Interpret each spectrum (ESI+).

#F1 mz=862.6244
184.072:73
252.270:61
264.269:868
265.272:154
282.279:127 "C18H36NO+"
502.496:233 "C34H64NO+"
503.499:109
520.508:999 "C34H66NO2+"
521.512:343
522.513:70
844.616:187
845.621:109 "C46H87NO12+•"
-> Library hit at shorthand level: Hex2Cer 18:1;O2/16:0 | C46H87NO13 | [M+H]+. Double-bond positions are not determined. (dihexosylceramide). tR 630 s.

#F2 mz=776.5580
95.085:78 "C7H11+"
109.100:99
135.114:72
146.981:210
164.011:78
184.074:470 "C12H10NO+"
185.073:71
203.185:72
318.319:124
361.274:999
362.274:275
363.279:76
387.291:446 "C28H37N+•"
388.290:155
390.288:104
414.282:84
416.292:102 "C22H43NO4P+"
484.292:82
490.324:72
575.506:73
597.487:170 "C39H65O4+"
635.540:150 "C43H71O3+"
721.481:229
729.502:133
730.478:74
731.486:84
773.537:118
774.544:118
-> The ion is C45H79NO7P+. Likely class: Glycerophospholipids. tR 628 s.

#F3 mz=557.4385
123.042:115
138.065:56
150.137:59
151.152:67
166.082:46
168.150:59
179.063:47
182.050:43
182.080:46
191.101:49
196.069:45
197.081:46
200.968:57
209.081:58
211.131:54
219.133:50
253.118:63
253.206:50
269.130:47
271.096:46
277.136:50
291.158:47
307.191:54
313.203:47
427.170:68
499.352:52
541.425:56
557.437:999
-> Unknown. tR 606 s.

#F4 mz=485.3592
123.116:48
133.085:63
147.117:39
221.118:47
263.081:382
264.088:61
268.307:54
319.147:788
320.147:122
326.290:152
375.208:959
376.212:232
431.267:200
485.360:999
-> Not annotated. tR 603 s.

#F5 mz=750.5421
93.069:41
105.070:59 "C8H9+"
119.083:93
121.101:87 "C9H13+"
129.059:54
133.101:72 "C10H13+"
135.115:50
143.084:42 "C11H11+"
147.115:42
159.116:62 "C12H15+"
161.129:54
184.073:144 "C5H15NO4P+"
203.180:138
269.226:41 "C20H29+"
292.297:92
305.278:64
330.277:63
359.259:64
361.271:999 "C23H37O3+"
362.278:284
387.290:72
390.275:338 "C20H41NO4P+"
391.282:87 "C24H39O4+"
464.313:60 "C23H47NO6P+"
609.521:161 "C41H69O3+"
610.528:51
-> The ion is C43H77NO7P+. Likely class: Glycerophospholipids. tR 612 s.

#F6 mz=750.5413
109.101:132 "C8H13+"
138.136:64
140.121:60
147.115:63 "C11H15+"
157.105:86
161.130:140
164.009:79
175.149:57
185.073:57
202.126:57
203.176:129
269.224:118
269.255:60
299.107:57
305.283:125 "C21H37O+"
330.275:58
359.259:126
361.272:999 "C23H37O3+"
361.321:55
362.275:247
390.275:299 "C20H41NO4P+"
391.280:93
419.202:61
464.422:58
610.521:107
704.309:57
747.513:168
748.514:60
-> The ion is C43H77NO7P+. tR 674 s.

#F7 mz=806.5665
86.096:46 "C5H12N+"
146.981:589
184.072:999 "C5H15NO4P+"
185.076:72
601.517:250 "C39H69O4+"
602.524:82 "C35H73NO4P+"
621.491:75
622.488:42
623.500:546
624.503:219
625.514:69 "C34H74O7P+"
745.474:102
746.486:42
747.488:500
748.499:195
804.545:125
806.567:657 "C46H81NO8P+ precursor"
-> Likely formula C46H80NO8P ([M+H]+, ion C46H81NO8P+). tR 628 s.

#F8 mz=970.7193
264.268:557 "C18H34N+"
265.270:144
598.600:41
610.590:243 "C42H76NO+"
611.592:54
612.605:114 "C42H78NO+"
628.602:999 "C42H78NO2+"
629.605:393
630.616:393 "C42H80NO2+"
631.619:114
646.613:44 "C42H80NO3+"
725.550:44
726.571:54 "C38H80NO11+"
780.557:50
952.716:238
953.701:118
953.743:82
954.714:92
955.733:40
-> Likely formula C54H99NO13 ([M+H]+, ion C54H100NO13+). tR 598 s.

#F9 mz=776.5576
105.069:115 "C8H9+"
119.086:114 "C9H11+"
120.968:106 "C2H2O4P+"
146.983:473 "C4H4O4P+"
161.134:108
164.007:113
184.072:999 "C5H15NO4P+"
185.073:122
201.163:95 "C15H21+"
203.178:149
269.226:92 "C20H29+"
361.273:878 "C23H37O3+"
362.275:246
387.288:922 "C25H39O3+"
388.289:139
389.303:137 "C25H41O3+"
416.289:190
575.501:144 "C37H67O4+"
595.463:110
597.478:227
632.510:104
635.535:284
636.542:143
719.455:95
721.473:551
730.480:158
731.487:117
773.517:103
-> The ion is C45H79NO7P+. Likely class: Glycerophospholipids. tR 598 s.

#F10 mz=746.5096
93.074:66
147.114:55
149.133:68 "C11H17+"
164.010:77 "C4H7NO4P+"
165.162:56
175.145:60
184.074:393 "C12H10NO+"
197.080:51 "C10H13O4+"
201.168:59
215.263:55
269.224:52
359.251:162
361.272:999 "C23H37O3+"
362.283:73 "C26H36N+"
385.177:76 "C19H30O6P+"
387.293:72
388.261:82
390.276:187 "C20H41NO4P+"
463.221:84
537.543:61
537.621:57
602.528:78 "C42H68NO+"
605.489:99
605.547:99
609.522:153 "C41H69O3+"
703.464:176
743.579:108
746.503:138 "C43H73NO7P+ precursor"
-> The ion is C43H73NO7P+. tR 627 s.

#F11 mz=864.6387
146.980:65
252.267:73 "C17H34N+"
264.267:423 "C18H34N+"
265.270:101
266.290:58
284.291:105
285.303:76
302.304:69 "C18H40NO2+"
502.498:49 "C34H64NO+"
503.505:90
504.505:40
520.507:492 "C34H66NO2+"
521.514:215
522.524:667 "C34H68NO2+"
523.529:261
540.532:999 "C34H70NO3+"
541.541:406
542.535:137
806.564:99
844.615:93
845.615:84
-> Likely formula C46H89NO13 ([M+H]+, ion C46H90NO13+). Likely class: Sphingolipids. tR 660 s.

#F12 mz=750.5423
91.053:47
95.085:47 "C7H11+"
105.070:48 "C8H9+"
107.086:46 "C8H11+"
119.086:69 "C9H11+"
121.103:49
133.100:63 "C10H13+"
147.118:46
184.073:72 "C5H15NO4P+"
203.178:107 "C15H23+"
269.227:87
292.298:60 "C20H38N+"
305.283:68 "C21H37O+"
359.255:67
361.273:999 "C23H37O3+"
362.275:299
387.294:62
390.274:191 "C20H41NO4P+"
391.278:52
609.520:72
-> The ion is C43H77NO7P+. Likely class: Glycerophospholipids. tR 610 s.

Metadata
Organism or sample type: Homo sapiens
MS platform: maXis
Extract: ethyl acetate and methanol
Material: sputum
Method: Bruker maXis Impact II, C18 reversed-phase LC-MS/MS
Clinical group: cystic fibrosis
Data set: Longitudinal CF Sputum Samples
Tags: Cystic Fibrosis
